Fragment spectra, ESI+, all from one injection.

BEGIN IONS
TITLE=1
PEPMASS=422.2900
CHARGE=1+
326.2679 6 C19H36NO3+ loss of C5H4O2
309.2416 10 C19H33O3+
294.2420 12 C18H32NO2+
277.2157 20 C18H29O2+
259.2027 2
167.0337 3
149.0232 52 C8H5O3+
147.1168 4 C11H15+
145.1011 4
135.1169 5 C10H15+
133.1011 3
127.1115 100 C8H15O+
123.1167 3
121.1012 6 C9H13+
119.0853 3
113.0959 28 C7H13O+
109.1011 45 C8H13+
107.0854 8 C8H11+
105.0695 3
99.0803 13 C6H11O+
95.0854 11 C7H11+
93.0698 4 C7H9+
87.0440 5 C4H7O2+
85.1010 7 C6H13+
85.0647 3
83.0857 7 C6H11+
81.0699 8 C6H9+
75.0443 5 C3H7O2+
END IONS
Ion formula probably C24H40NO5+. Estimated probability 0.86. RT 660 s.

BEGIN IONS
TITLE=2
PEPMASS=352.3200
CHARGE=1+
352.3211 29 C22H42NO2+ precursor
335.2939 100 C22H39O2+ loss of NH3
317.2827 32 C22H37O+ loss of H2O + NH3
311.2378 18
299.2726 11 C22H35+ loss of 2 H2O + NH3
163.1483 10 C12H19+
161.1321 10 C12H17+
153.1012 11
152.0995 15
151.0963 14
149.1324 10 C11H17+
142.1589 26
137.1319 16 C10H17+
135.1168 25 C10H15+
133.1010 10
123.1166 33 C9H15+
121.1008 27 C9H13+
109.1010 65 C8H13+
107.0852 29 C8H11+
97.1011 28 C7H13+
95.0854 91 C7H11+
93.0697 23 C7H9+
90.0630 11
89.0597 25
85.1011 10 C6H13+
83.0855 37 C6H11+
81.0699 89 C6H9+
79.0544 13 C6H7+
END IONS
Ion formula C22H42NO2+; adduct and structure open. Estimated probability 1.00. RT 663 s.

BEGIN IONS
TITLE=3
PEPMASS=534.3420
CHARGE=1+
517.3157 33 C30H45O7+ loss of NH3
461.2520 26 C26H37O7+ loss of C4H11N
387.1793 8
293.1732 23 C17H25O4+
237.1117 100 C13H17O4+
209.1167 71 C12H17O3+
207.1376 6 C13H19O2+
191.1068 4
173.1320 6 C13H17+
161.1322 7 C12H17+
159.1171 4
157.1012 6 C12H13+
147.1163 7 C11H15+
145.1011 6 C11H13+
137.0959 4
135.1166 8 C10H15+
133.1010 9
123.0801 7 C8H11O+
121.1010 9 C9H13+
119.0853 10 C9H11+
109.1011 11 C8H13+
107.0851 10 C8H11+
105.0698 7 C8H9+
95.0854 13 C7H11+
95.0490 7 C6H7O+
93.0698 10 C7H9+
85.0649 6 C5H9O+
81.0699 10 C6H9+
END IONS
C30H48NO7+; most likely C30H44O7 as [M+NH4]+. No structure assigned. Estimated probability 0.97. RT 663 s.

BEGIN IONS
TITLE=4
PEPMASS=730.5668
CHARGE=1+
730.5676 5 C37H80NO12+ precursor
447.3478 6
255.2322 2
233.1744 3
231.1950 8 C13H27O3+
175.1324 8 C9H19O3+
173.1533 100 C10H21O2+
117.0908 39 C6H13O2+
115.1115 56 C7H15O+
115.0752 4 C6H11O2+
101.0959 8 C6H13O+
99.0803 3
97.1011 4 C7H13+
95.0853 2
END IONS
C37H80NO12+; most likely C37H76O12 as [M+NH4]+. No structure assigned. Likely class: Organooxygen compounds. Estimated probability 0.91. RT 664 s.
Structure candidates for C37H76O12 [M+NH4]+, most likely first: CCCCOCC(C)OCC(C)OCC(C)OCC(C)OCC(C)OCC(C)OCC(C)OCC(C)OCC(C)OCC(C)OCC(C)O (0.38); CCCCOC(C)COC(C)COC(C)COC(C)COC(C)COC(C)COC(C)COC(C)COC(C)COC(C)COC(C)CO (0.13); CCCCOCCCOCCCOCCCOCCCOCCCOCCCOCCCOCCCOCCCOCCCOCCCO (0.03); other (0.46)

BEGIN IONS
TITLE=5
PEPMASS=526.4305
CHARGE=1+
509.4044 15 C27H57O8+ loss of NH3
327.2007 13 C14H31O8+
315.2891 4
312.2520 4
302.2311 3
298.2372 5
284.2210 10 C16H30NO3+
271.2625 5 C17H35O2+
227.2002 17 C14H27O2+
221.1379 4
209.1897 5 C14H25O+
177.1119 19
135.1166 6 C10H15+
133.0857 62
121.1008 7 C9H13+
117.0909 4
111.1165 5 C8H15+
109.1010 7 C8H13+
107.0852 5 C8H11+
97.1011 10 C7H13+
95.0855 6 C7H11+
93.0698 4
89.0596 100
87.0440 5 C4H7O2+
85.1011 17 C6H13+
83.0854 6 C6H11+
81.0699 6 C6H9+
76.0394 23
END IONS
Ion formula C27H60NO8+; adduct and structure open. Likely class: Organooxygen compounds. Estimated probability 0.98. RT 665 s.

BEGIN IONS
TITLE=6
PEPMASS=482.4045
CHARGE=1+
465.3778 22 C25H53O7+ loss of NH3
447.3466 2
315.2897 3
283.1743 22 C12H27O7+
271.2626 6
239.1478 3
227.1999 9 C14H27O2+
195.1224 3
183.2107 2
177.1119 19
133.0857 60
117.0908 4 C6H13O2+
111.1166 3
109.1010 3
107.0703 2
99.1167 2
97.1010 5 C7H13+
95.0854 3
89.0596 100
87.0441 3
85.1012 16 C6H13+
83.0855 3
81.0700 3
END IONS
C25H56NO7+; most likely C25H52O7 as [M+NH4]+. No structure assigned. Likely class: Organooxygen compounds. Estimated probability 0.98. RT 665 s.
Structure candidates for C25H52O7 [M+NH4]+, most likely first: CCCCCCCCCCCCCOCCOCCOCCOCCOCCOCCO (0.30); CC(C)CCCCCCCCCCOCCOCCOCCOCCOCCOCCO (0.09); other (0.61)

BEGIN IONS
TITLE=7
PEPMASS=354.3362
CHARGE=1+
354.3364 44 C22H44NO2+ precursor
337.3092 21 C22H41O2+ loss of NH3
319.2989 47 C22H39O+ loss of H2O + NH3
309.3138 17 C21H41O+ loss of CH3NO
301.2883 23 C22H37+ loss of 2 H2O + NH3
179.1428 10 C12H19O+
175.1478 12 C13H19+
161.1324 13 C12H17+
155.1428 21 C10H19O+
149.1325 14 C11H17+
147.1165 16 C11H15+
137.1322 15 C10H17+
135.1166 15 C10H15+
133.1011 13
125.1322 21 C9H17+
125.0962 9 C8H13O+
123.1167 21 C9H15+
121.1011 19 C9H13+
111.1167 54 C8H15+
111.0804 9 C7H11O+
109.1010 35 C8H13+
107.0853 11 C8H11+
103.0752 22 C5H11O2+
97.1011 100 C7H13+
95.0854 73 C7H11+
85.1011 24 C6H13+
83.0855 76 C6H11+
81.0699 63 C6H9+
END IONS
Ion formula C22H44NO2+; adduct and structure open. Estimated probability 0.96. RT 669 s.

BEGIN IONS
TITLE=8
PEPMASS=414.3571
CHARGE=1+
396.3463 15 C24H46NO3+ loss of H2O
396.2941 5
293.2843 9 C20H37O+
275.2730 2
271.1536 6
165.0909 3
149.1322 2
147.1160 2
135.1167 6 C10H15+
133.1006 6
125.1323 3
123.1169 7 C9H15+
121.1011 5 C9H13+
121.0648 3
119.0857 3
111.1169 11 C8H15+
109.1011 10 C8H13+
107.0853 6 C8H11+
105.0699 2
104.0704 100 C4H10NO2+
102.0546 12 C4H8NO2+
97.1011 22 C7H13+
95.0853 10 C7H11+
93.0698 8 C7H9+
85.1012 2
85.0650 2
83.0855 16 C6H11+
81.0700 8 C6H9+
END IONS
Ion formula C24H48NO4+; adduct and structure open. Likely class: Carboxylic acids and derivatives. Estimated probability 1.00. RT 669 s.

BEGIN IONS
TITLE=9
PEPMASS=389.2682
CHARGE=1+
353.7633 7
266.1666 9
263.1424 8
195.1177 7
173.0964 11 C12H13O+
163.1120 8 C11H15O+
161.1326 9 C12H17+
159.1165 7 C12H15+
157.1008 11 C12H13+
149.0232 100 C8H5O3+
147.1163 9 C11H15+
145.1006 12 C11H13+
135.1167 11 C10H15+
133.1008 13
123.1167 10 C9H15+
123.0810 7 C8H11O+
121.1009 24 C9H13+
119.0852 10 C9H11+
109.1010 43 C8H13+
107.0856 25 C8H11+
105.0696 13 C8H9+
99.0804 31 C6H11O+
95.0855 26 C7H11+
93.0698 12 C7H9+
91.0538 8 C7H7+
89.0594 8
83.0855 12 C6H11+
81.0700 46 C6H9+
END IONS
Ion formula probably C24H37O4+. This ion alone may not settle the call. Estimated probability 0.61. RT 670 s.

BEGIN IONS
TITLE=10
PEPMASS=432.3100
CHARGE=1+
432.3093 63 C26H42NO4+ precursor
414.2994 100 C26H40NO3+ loss of H2O
396.2882 22 C26H38NO2+ loss of 2 H2O
320.2576 9 C20H34NO2+
211.0961 12 C11H15O4+
192.1381 11 C12H18NO+
179.1427 11 C12H19O+
167.0699 8 C9H11O3+
161.1324 9 C12H17+
159.1166 10 C12H15+
151.1119 8 C10H15O+
149.1321 11 C11H17+
149.0959 8 C10H13O+
145.1005 9 C11H13+
137.0959 10 C9H13O+
133.1012 12
123.1167 8 C9H15+
121.1010 15 C9H13+
119.0854 10 C9H11+
109.1011 26 C8H13+
107.0853 15 C8H11+
99.0803 8 C6H11O+
98.0963 13 C6H12N+
95.0853 16 C7H11+
95.0490 7 C6H7O+
93.0698 10 C7H9+
89.0597 7
81.0700 13 C6H9+
END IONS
Ion formula C26H42NO4+; adduct and structure open. Estimated probability 1.00. RT 675 s.

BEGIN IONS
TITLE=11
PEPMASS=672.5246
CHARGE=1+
672.5274 3 C34H74NO11+ precursor
655.4951 4
447.3484 2
329.3037 3
285.2784 7 C18H37O2+
241.2529 3
221.1378 5 C10H21O5+
177.1119 20 C8H17O4+
133.0857 59
131.0700 2
117.0907 8 C6H13O2+
111.1170 4
99.1167 2
97.1011 6 C7H13+
89.0596 100 C4H9O2+
87.0439 9 C4H7O2+
85.1012 17 C6H13+
83.0855 5 C6H11+
END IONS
C34H74NO11+; most likely C34H70O11 as [M+NH4]+. No structure assigned. Likely class: Organooxygen compounds. Estimated probability 0.98. RT 675 s.
Structure candidates for C34H70O11 [M+NH4]+, most likely first: CCCCCCCCCCCCCCOCCOCCOCCOCCOCCOCCOCCOCCOCCOCCO (0.50); other (0.50)

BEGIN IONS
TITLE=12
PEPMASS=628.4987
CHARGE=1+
628.4971 3 C32H70NO10+ precursor
611.4727 6 C32H67O10+ loss of NH3
447.3453 2
415.2525 4 C18H39O10+
329.3042 4 C20H41O3+
285.2778 6 C18H37O2+
221.1377 3 C10H21O5+
177.1118 19 C8H17O4+
133.0856 57
117.0907 8 C6H13O2+
111.1167 4 C8H15+
97.1010 6 C7H13+
89.0596 100 C4H9O2+
87.0439 6 C4H7O2+
85.1011 17 C6H13+
83.0855 4 C6H11+
END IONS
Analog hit: Polidocanol | CCCCCCCCCCCCOCCOCCOCCOCCOCCOCCOCCOCCOCCO | [M+NH4]+ | delta +28.0313 | +C2H4. Formula C32H66O10, [M+NH4]+. Likely change: C2H4 more (chain two carbons longer, or two methyls). The scaffold is a hypothesis. RT 675 s.

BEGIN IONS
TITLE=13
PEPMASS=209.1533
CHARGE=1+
209.1533 73 C13H21O2+ precursor
191.1426 21 C13H19O+ loss of H2O
174.1362 10
173.1321 59 C13H17+ loss of 2 H2O
166.1219 7
163.1474 15 C12H19+ loss of CH2O2
149.1322 27 C11H17+ loss of C2H4O2
149.0960 14 C10H13O+ loss of C3H8O
147.1163 19 C11H15+ loss of C2H6O2
145.1008 8 C11H13+ loss of C2H8O2
135.0800 9 C9H11O+ loss of C4H10O
133.1008 7
131.0852 29 C10H11+ loss of C3H10O2
121.1009 17 C9H13+ loss of C4H8O2
119.0855 6 C9H11+ loss of C4H10O2
117.0697 7
114.0911 13
111.0802 9 C7H11O+ loss of C6H10O
109.1011 21 C8H13+
107.0853 38 C8H11+
105.0696 7 C8H9+
97.0646 18 C6H9O+
95.0854 79 C7H11+
93.0698 33 C7H9+
91.0541 10 C7H7+
83.0855 12 C6H11+
81.0699 100 C6H9+
79.0544 17 C6H7+
END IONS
Ion formula C13H21O2+; adduct and structure open. Estimated probability 1.00. RT 682 s.

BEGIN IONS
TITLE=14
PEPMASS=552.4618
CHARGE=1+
447.3470 3
330.2632 15 C18H36NO4+
326.2674 5 C19H36NO3+
312.2523 85 C18H34NO3+
284.2573 6 C17H34NO2+
283.2618 5 C18H35O2+
266.2473 6 C17H32NO+
237.2210 11 C16H29O+
219.2104 14 C16H27+
163.1480 8 C12H19+
149.1324 11 C11H17+
137.1319 5 C10H17+
135.1166 19 C10H15+
123.1167 12 C9H15+
121.1010 21 C9H13+
111.1165 6 C8H15+
111.0803 3
109.1010 13 C8H13+
107.0855 9 C8H11+
97.1009 14 C7H13+
97.0644 4
95.0854 15 C7H11+
93.0698 8 C7H9+
89.0596 2
83.0856 16 C6H11+
81.0699 20 C6H9+
79.0543 3
76.0394 100 C2H6NO2+
END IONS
Ion formula C33H62NO5+; adduct and structure open. Likely class: Carboxylic acids and derivatives. Estimated probability 1.00. RT 684 s.

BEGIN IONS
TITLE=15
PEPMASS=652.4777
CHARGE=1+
634.4675 27 C37H64NO7+ loss of H2O
616.4581 28 C37H62NO6+ loss of 2 H2O
598.4448 26 C37H60NO5+ loss of 3 H2O
580.4348 16 C37H58NO4+ loss of H8O4
512.3727 9
504.3655 9
474.3226 9
456.3119 6
258.1849 13 C17H24NO+
193.1218 6 C12H17O2+
192.1380 11 C12H18NO+
185.1321 11 C14H17+
175.1117 15 C12H15O+
156.1017 100 C8H14NO2+
147.1170 17 C11H15+
142.0863 16 C7H12NO2+
139.0750 12 C8H11O2+
135.1166 12 C10H15+
133.1009 9
123.1167 6 C9H15+
121.1011 18 C9H13+
119.0854 14 C9H11+
111.0802 32 C7H11O+
109.1015 8 C8H13+
107.0857 17 C8H11+
95.0854 21 C7H11+
93.0698 9 C7H9+
81.0699 13 C6H9+
END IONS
Ion formula C37H66NO8+; adduct and structure open. Estimated probability 0.97. RT 689 s.

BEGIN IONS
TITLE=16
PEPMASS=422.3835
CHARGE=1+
405.3561 9 C23H49O5+ loss of NH3
404.2996 16
240.1459 3
195.1223 100 C8H19O5+
177.1125 11
151.0964 9 C6H15O4+
145.1013 3
135.1163 2
133.0857 51
109.1007 6 C8H13+
107.0855 2
107.0702 7 C4H11O3+
95.0855 8 C7H11+
89.0596 94
85.1012 16 C6H13+
83.0854 4
81.0699 2
END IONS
C23H52NO5+; most likely C23H48O5 as [M+NH4]+. No structure assigned. Likely class: Organooxygen compounds. Estimated probability 0.95. RT 691 s.
Structure candidates for C23H48O5 [M+NH4]+, most likely first: 2-[2-[2-(2-pentadecoxyethoxy)ethoxy]ethoxy]ethanol, CCCCCCCCCCCCCCCOCCOCCOCCOCCO (0.52); other (0.48)

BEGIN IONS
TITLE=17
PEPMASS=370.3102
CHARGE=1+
370.3094 29 C25H40NO+ precursor
352.3210 9
329.2867 2
288.2309 12 C19H30NO+ loss of C6H10
276.1154 2
227.1261 3
137.1329 3
112.0755 100 C6H10NO+
109.1012 3
95.0851 3
88.0755 3
81.0698 2
END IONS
Ion formula C25H40NO+; adduct and structure open. Estimated probability 0.96. RT 691 s.

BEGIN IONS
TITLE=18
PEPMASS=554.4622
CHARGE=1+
537.4322 6
489.0552 16
418.9945 71
371.0637 29
343.3210 7
340.3213 19
327.2009 14 C14H31O8+
299.0610 13
297.0471 11
273.0248 24
223.0629 8
196.9958 22
194.1080 6
177.1118 21
167.0557 5 C5H11O6+
157.1003 5 C12H13+
133.0856 64
121.1010 12 C9H13+
109.1012 6 C8H13+
107.0854 6 C8H11+
97.1011 13 C7H13+
95.0854 7 C7H11+
93.0700 6 C7H9+
91.0576 23
89.0596 100
85.1012 21 C6H13+
81.0700 19 C6H9+
76.0396 16
END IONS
C29H64NO8+; most likely C29H60O8 as [M+NH4]+. No structure assigned. Likely class: Organooxygen compounds. Estimated probability 0.93. RT 693 s.
Structure candidates for C29H60O8 [M+NH4]+, most likely first: CCCCCCCCCCCCCCCOCCOCCOCCOCCOCCOCCOCCO (0.42); other (0.58)

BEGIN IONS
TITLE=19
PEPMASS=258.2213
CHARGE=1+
258.2210 14 C18H28N+ precursor
148.1118 84 C10H14N+
106.0650 100 C7H8N+
END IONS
Ion formula C18H28N+; adduct and structure open. Estimated probability 1.00. RT 695 s.

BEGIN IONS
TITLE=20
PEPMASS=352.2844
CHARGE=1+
352.2851 100 C21H38NO3+ precursor
335.2959 4
334.2743 11 C21H36NO2+ loss of H2O
311.3121 5
252.1954 64 C15H26NO2+
240.1596 12 C13H22NO3+
220.1697 14 C14H22NO+
212.1641 54 C12H22NO2+
180.1383 13 C11H18NO+
166.1587 34 C11H20N+
154.1226 13 C9H16NO+
152.1435 4 C10H18N+
135.1170 4 C10H15+
133.1014 4
126.1276 44 C8H16N+
121.1012 9 C9H13+
114.1280 5 C7H16N+
109.1012 16 C8H13+
107.0856 10 C8H11+
105.0697 5 C8H9+
96.0806 11 C6H10N+
95.0856 19 C7H11+
93.0699 14 C7H9+
91.0540 6 C7H7+
83.0857 9 C6H11+
82.0651 9 C5H8N+
81.0699 19 C6H9+
79.0543 10 C6H7+
END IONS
Ion formula C21H38NO3+; adduct and structure open. Estimated probability 0.99. RT 703 s.

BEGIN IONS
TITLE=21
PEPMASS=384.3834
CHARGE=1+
367.3562 6 C24H47O2+ loss of NH3
366.3725 100 C24H48NO+ loss of H2O
349.3458 39 C24H45O+ loss of H2O + NH3
338.3408 32 C22H44NO+ loss of C2H6O
331.3348 17 C24H43+ loss of 2 H2O + NH3
321.3143 6 C22H41O+ loss of C2H9NO
163.1469 11 C12H19+
149.1322 17 C11H17+
139.1113 5 C9H15O+
135.1166 17 C10H15+
128.1066 11 C7H14NO+
125.1319 10 C9H17+
123.1165 11 C9H15+
121.1010 17 C9H13+
114.0910 13 C6H12NO+
111.1169 28 C8H15+
111.0802 7 C7H11O+
109.1011 19 C8H13+
107.0854 17 C8H11+
100.0754 11 C5H10NO+
97.1011 32 C7H13+
95.0855 32 C7H11+
93.0698 12 C7H9+
92.0524 12
86.0599 5 C4H8NO+
85.1010 6 C6H13+
83.0855 41 C6H11+
81.0699 25 C6H9+
END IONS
Ion formula C24H50NO2+; adduct and structure open. Likely class: Fatty Acyls. Estimated probability 1.00. RT 703 s.

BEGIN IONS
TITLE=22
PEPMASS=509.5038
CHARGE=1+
509.5027 14 C32H65N2O2+ precursor
310.3098 9 C20H40NO+
309.3254 2
299.3050 24 C18H39N2O+
282.2785 99 C18H36NO+
281.2944 33 C18H37N2+
275.0246 19
271.2737 24 C16H35N2O+
254.2474 100 C16H32NO+
253.2636 28 C16H33N2+
229.0040 12
226.2157 12 C14H28NO+
198.9942 13
195.1225 3
194.1090 6
121.0649 3
81.0699 2
END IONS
C32H65N2O2+; most likely C32H64N2O2 as [M+H]+. No structure assigned. Likely class: Fatty Acyls. Estimated probability 0.91. RT 707 s.
Structure candidates for C32H64N2O2 [M+H]+, most likely first: N-[2-(tetradecanoylamino)ethyl]hexadecanamide, CCCCCCCCCCCCCCCC(=O)NCCNC(=O)CCCCCCCCCCCCC (0.50); other (0.50)
